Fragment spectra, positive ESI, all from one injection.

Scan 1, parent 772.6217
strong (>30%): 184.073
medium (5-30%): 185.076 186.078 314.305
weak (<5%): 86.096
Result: ether phosphatidylcholine; PC O-36:2; C44H86NO7P; [M+H]+. tR 1685 s.
Peak formulas, by exact mass: 314.305 C19H40NO2+ | 184.073 C5H15NO4P+

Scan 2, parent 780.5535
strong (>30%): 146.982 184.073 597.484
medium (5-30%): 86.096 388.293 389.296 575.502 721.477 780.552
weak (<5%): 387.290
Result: Composition C42H80NNaO8P+; not identified further. Likely class: Glycerophospholipids. tR 1687 s.
Peak formulas, by exact mass: 780.552 C42H80NNaO8P+ (precursor) | 721.477 C39H71NaO8P+ loss of C3H9N | 575.502 C37H67O4+ | 388.293 C19H44NNaO3P+ | 387.290 C25H39O3+ | 146.982 C2H5NaO4P+ | 86.096 C5H12N+

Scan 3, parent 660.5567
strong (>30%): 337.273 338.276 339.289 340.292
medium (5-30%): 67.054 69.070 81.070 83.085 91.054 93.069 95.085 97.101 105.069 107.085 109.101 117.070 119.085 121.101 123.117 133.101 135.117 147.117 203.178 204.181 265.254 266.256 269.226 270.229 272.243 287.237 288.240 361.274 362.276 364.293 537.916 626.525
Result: Best ion formula, uncertain: C41H74NO5+. tR 1688 s.
Peak formulas, by exact mass: 626.525 C41H70O4+• | 339.289 C21H39O3+ | 337.273 C21H37O3+ | 287.237 C20H31O+ | 269.226 C20H29+ | 203.178 C15H23+ | 147.117 C11H15+ | 135.117 C10H15+ | 133.101 C10H13+ | 123.117 C9H15+ | 121.101 C9H13+ | 119.085 C9H11+ | 117.070 C9H9+ | 109.101 C8H13+ | 107.085 C8H11+ | 105.069 C8H9+ | 97.101 C7H13+ | 95.085 C7H11+ | 93.069 C7H9+ | 91.054 C7H7+ | 83.085 C6H11+ | 81.070 C6H9+ | 69.070 C5H9+ | 67.054 C5H7+

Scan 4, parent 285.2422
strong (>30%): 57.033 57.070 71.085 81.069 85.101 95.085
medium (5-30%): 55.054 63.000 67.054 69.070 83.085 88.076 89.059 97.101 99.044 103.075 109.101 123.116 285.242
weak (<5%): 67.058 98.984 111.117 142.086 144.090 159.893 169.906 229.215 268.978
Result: Composition C17H33O3+; not identified further. Likely class: Glycerolipids. Possibly formed in the source. tR 1689 s.
Peak formulas, by exact mass: 285.242 C17H33O3+ (precursor) | 229.215 C14H29O2+ loss of C3H4O | 123.116 C9H15+ | 111.117 C8H15+ | 109.101 C8H13+ | 103.075 C5H11O2+ | 99.044 C5H7O2+ | 97.101 C7H13+ | 95.085 C7H11+ | 85.101 C6H13+ | 83.085 C6H11+ | 81.069 C6H9+ | 71.085 C5H11+ | 69.070 C5H9+ | 67.054 C5H7+ | 57.070 C4H9+ | 57.033 C3H5O+ | 55.054 C4H7+

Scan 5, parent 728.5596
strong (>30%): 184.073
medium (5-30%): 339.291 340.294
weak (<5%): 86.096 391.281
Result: Composition C41H79NO7P+; not identified further. Likely class: Glycerophospholipids. tR 1690 s.
Peak formulas, by exact mass: 339.291 C24H37N+• | 184.073 C5H15NO4P+

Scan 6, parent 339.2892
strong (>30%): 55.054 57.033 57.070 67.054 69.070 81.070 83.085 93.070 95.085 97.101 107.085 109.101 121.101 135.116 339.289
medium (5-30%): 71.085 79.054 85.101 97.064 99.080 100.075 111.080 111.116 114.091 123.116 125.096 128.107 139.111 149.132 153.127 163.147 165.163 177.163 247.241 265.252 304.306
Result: Composition C21H39O3+; not identified further. Likely class: Glycerolipids. Possibly formed in the source. May be an in-source fragment of scan 3. tR 1691 s.
Peak formulas, by exact mass: 339.289 C21H39O3+ (precursor) | 265.252 C18H33O+ loss of C3H6O2 | 247.241 C18H31+ loss of C3H8O3 | 177.163 C13H21+ | 165.163 C12H21+ | 163.147 C12H19+ | 153.127 C10H17O+ | 149.132 C11H17+ | 139.111 C9H15O+ | 135.116 C10H15+ | 125.096 C8H13O+ | 123.116 C9H15+ | 121.101 C9H13+ | 111.116 C8H15+ | 111.080 C7H11O+ | 109.101 C8H13+ | 107.085 C8H11+ | 99.080 C6H11O+ | 97.101 C7H13+ | 97.064 C6H9O+ | 95.085 C7H11+ | 93.070 C7H9+ | 85.101 C6H13+ | 83.085 C6H11+ | 81.070 C6H9+ | 79.054 C6H7+ | 71.085 C5H11+ | 69.070 C5H9+ | 67.054 C5H7+ | 57.070 C4H9+ | 57.033 C3H5O+ | 55.054 C4H7+

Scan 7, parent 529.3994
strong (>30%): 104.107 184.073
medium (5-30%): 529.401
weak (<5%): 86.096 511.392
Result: Precursor ion composition C32H53N2O4+; no structure assigned. tR 1691 s.
Peak formulas, by exact mass: 529.401 C32H53N2O4+ (precursor) | 184.073 C9H12O4+• | 104.107 C5H14NO+ | 86.096 C5H12N+

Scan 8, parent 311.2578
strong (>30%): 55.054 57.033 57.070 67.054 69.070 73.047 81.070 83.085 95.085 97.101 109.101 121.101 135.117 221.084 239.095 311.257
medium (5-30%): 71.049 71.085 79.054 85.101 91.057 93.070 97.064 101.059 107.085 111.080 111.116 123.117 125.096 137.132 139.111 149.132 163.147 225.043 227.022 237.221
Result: Composition C19H35O3+; not identified further. Likely class: Glycerolipids. tR 1695 s.
Peak formulas, by exact mass: 311.257 C19H35O3+ (precursor) | 237.221 C16H29O+ loss of C3H6O2 | 163.147 C12H19+ | 149.132 C11H17+ | 139.111 C9H15O+ | 137.132 C10H17+ | 135.117 C10H15+ | 125.096 C8H13O+ | 123.117 C9H15+ | 121.101 C9H13+ | 111.116 C8H15+ | 111.080 C7H11O+ | 109.101 C8H13+ | 107.085 C8H11+ | 101.059 C5H9O2+ | 97.101 C7H13+ | 97.064 C6H9O+ | 95.085 C7H11+ | 93.070 C7H9+ | 85.101 C6H13+ | 83.085 C6H11+ | 81.070 C6H9+ | 79.054 C6H7+ | 71.085 C5H11+ | 71.049 C4H7O+ | 69.070 C5H9+ | 67.054 C5H7+ | 57.070 C4H9+ | 57.033 C3H5O+ | 55.054 C4H7+

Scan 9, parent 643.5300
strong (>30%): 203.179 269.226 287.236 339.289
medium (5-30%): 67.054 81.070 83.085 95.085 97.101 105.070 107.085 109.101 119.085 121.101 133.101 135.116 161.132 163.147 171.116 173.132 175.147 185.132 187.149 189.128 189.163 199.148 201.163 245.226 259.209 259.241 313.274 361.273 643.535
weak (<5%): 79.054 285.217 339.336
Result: Likely formula C41H70O5 ([M+H]+, ion C41H71O5+). Likely class: Glycerolipids. tR 1695 s.
Peak formulas, by exact mass: 643.535 C41H71O5+ (precursor) | 361.273 C23H37O3+ | 339.289 C21H39O3+ | 287.236 C20H31O+ | 269.226 C20H29+ | 259.241 C19H31+ | 245.226 C18H29+ | 203.179 C15H23+ | 201.163 C15H21+ | 199.148 C15H19+ | 189.163 C14H21+ | 185.132 C14H17+ | 175.147 C13H19+ | 173.132 C13H17+ | 171.116 C13H15+ | 163.147 C12H19+ | 161.132 C12H17+ | 135.116 C10H15+ | 133.101 C10H13+ | 121.101 C9H13+ | 119.085 C9H11+ | 109.101 C8H13+ | 107.085 C8H11+ | 105.070 C8H9+ | 97.101 C7H13+ | 95.085 C7H11+ | 83.085 C6H11+ | 81.070 C6H9+ | 79.054 C6H7+ | 67.054 C5H7+

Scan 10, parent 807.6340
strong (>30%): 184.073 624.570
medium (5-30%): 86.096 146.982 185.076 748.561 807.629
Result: Composition C45H89N2NaO6P+; not identified further. Likely class: Sphingolipids. tR 1700 s.
Peak formulas, by exact mass: 807.629 C45H89N2NaO6P+ (precursor) | 748.561 C42H80NNaO6P+ loss of C3H9N | 624.570 C42H74NO2+ | 146.982 C2H5NaO4P+ | 86.096 C5H12N+

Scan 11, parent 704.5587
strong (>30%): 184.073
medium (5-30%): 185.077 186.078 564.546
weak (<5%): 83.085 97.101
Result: [M+H]+ of PC O-31:1, C39H78NO7P (rule-based lipid annotation). tR 1701 s.
Peak formulas, by exact mass: 184.073 C5H15NO4P+ | 97.101 C7H13+

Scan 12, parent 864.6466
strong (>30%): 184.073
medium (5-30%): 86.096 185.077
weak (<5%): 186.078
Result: Fragments are those of a phosphatidylcholine. Mass fits PC 42:5, C50H90NO8P, as [M+H]+. tR 1703 s.
Peak formulas, by exact mass: 184.073 C5H15NO4P+ | 86.096 C5H12N+

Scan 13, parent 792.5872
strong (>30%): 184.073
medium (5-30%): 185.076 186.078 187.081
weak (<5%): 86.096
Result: ether phosphatidylcholine; PC O-38:6; C46H82NO7P; [M+H]+. tR 1704 s.
Peak formulas, by exact mass: 184.073 C5H15NO4P+ | 86.096 C5H12N+

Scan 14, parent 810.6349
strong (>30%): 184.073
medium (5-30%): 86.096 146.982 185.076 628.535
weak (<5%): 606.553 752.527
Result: Composition C47H89NO7P+; not identified further. Likely class: Glycerophospholipids. tR 1704 s.
Peak formulas, by exact mass: 184.073 C5H15NO4P+ | 86.096 C5H12N+

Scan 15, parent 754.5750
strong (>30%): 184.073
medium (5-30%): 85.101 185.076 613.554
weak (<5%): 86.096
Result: Level 4: C43H81NO7P+. tR 1706 s.
Peak formulas, by exact mass: 613.554 C41H73O3+ | 184.073 C5H15NO4P+ | 85.101 C6H13+

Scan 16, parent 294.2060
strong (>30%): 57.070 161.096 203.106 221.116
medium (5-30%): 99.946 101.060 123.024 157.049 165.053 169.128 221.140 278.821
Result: Composition C17H28NO3+; not identified further. tR 1709 s.
Peak formulas, by exact mass: 221.116 C13H17O3+ loss of C4H11N | 161.096 C11H13O+ | 101.060 C5H9O2+ | 57.070 C4H9+

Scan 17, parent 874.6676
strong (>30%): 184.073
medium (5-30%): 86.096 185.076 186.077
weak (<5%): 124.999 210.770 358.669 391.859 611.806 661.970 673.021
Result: [M+H]+ of PC O-44:7, C52H92NO7P (rule-based lipid annotation). tR 1709 s.
Peak formulas, by exact mass: 184.073 C5H15NO4P+ | 124.999 C2H6O4P+ | 86.096 C5H12N+

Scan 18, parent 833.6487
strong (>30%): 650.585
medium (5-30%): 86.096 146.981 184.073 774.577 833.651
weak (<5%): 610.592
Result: Likely formula C47H91N2O6P ([M+Na]+, ion C47H91N2NaO6P+). Likely class: Sphingolipids. tR 1710 s.
Peak formulas, by exact mass: 833.651 C47H91N2NaO6P+ (precursor) | 774.577 C44H82NNaO6P+ loss of C3H9N | 146.981 C2H5NaO4P+ | 86.096 C5H12N+

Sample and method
Organism or sample type: Homo sapiens
MS platform: Orbitrap Eclipse
Sample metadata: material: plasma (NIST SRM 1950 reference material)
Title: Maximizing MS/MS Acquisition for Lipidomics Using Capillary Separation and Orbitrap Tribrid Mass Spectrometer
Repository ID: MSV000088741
